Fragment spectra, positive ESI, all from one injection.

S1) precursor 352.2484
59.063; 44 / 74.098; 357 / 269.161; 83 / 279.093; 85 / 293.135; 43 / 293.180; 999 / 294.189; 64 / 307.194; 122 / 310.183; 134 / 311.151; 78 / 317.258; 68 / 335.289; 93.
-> No confident match or formula. Elutes at 1.7 min.

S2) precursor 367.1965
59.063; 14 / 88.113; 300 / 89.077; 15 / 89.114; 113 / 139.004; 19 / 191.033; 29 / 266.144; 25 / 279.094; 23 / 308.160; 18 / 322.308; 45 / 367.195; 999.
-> Not annotated. Elutes at 1.7 min.

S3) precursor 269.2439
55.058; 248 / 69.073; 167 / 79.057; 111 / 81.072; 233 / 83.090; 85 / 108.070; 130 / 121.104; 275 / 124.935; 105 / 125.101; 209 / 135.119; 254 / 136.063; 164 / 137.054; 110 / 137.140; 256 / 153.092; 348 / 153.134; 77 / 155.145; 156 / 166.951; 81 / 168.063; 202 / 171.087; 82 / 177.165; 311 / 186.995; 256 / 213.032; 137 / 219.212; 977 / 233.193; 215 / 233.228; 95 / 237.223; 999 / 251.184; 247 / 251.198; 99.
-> Unknown. Elutes at 1.8 min.

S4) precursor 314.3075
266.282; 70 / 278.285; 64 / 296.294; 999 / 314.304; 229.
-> Ion C19H40NO2+, likely [M+H]+ of C19H39NO2; structure open. Elutes at 1.9 min.

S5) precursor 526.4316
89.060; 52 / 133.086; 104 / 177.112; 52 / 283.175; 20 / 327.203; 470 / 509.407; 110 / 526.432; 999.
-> Ion C27H60NO8+, likely [M+NH4]+ of C27H56O8; structure open. Likely class: Organooxygen compounds. Elutes at 2.0 min.

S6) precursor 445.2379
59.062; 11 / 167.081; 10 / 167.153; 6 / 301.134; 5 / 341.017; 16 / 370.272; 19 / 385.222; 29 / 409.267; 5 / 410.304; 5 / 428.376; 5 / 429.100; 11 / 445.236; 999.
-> Unassigned. Elutes at 2.0 min.

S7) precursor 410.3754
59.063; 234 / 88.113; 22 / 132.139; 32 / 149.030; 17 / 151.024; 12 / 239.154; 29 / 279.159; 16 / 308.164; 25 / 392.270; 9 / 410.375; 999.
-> No confident match or formula. Elutes at 2.0 min.

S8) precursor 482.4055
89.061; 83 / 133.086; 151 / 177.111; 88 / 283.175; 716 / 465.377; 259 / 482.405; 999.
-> Ion C25H56NO7+, likely [M+NH4]+ of C25H52O7; structure open. Likely class: Organooxygen compounds. Elutes at 2.0 min.
Possible structures for C25H52O7 [M+NH4]+ (probability): 0.22 CCCCCCCCCCCCCOCCOCCOCCOCCOCCOCCO; 0.10 CCCCCCCCCCCC(C)OCCOCCOCCOCCOCCOCCO (in silico); 0.68 none of these

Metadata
Species: Homo sapiens
Sample: medium: delipidated serum DMEM; dose: 200 µM oleate for 24 h; strain: HuH-7_Lok; treatment: BSA-oleate; genotype: PPP1R3B knockdown (shRNA); material: HuH-7_Lok liver cell line cells
Data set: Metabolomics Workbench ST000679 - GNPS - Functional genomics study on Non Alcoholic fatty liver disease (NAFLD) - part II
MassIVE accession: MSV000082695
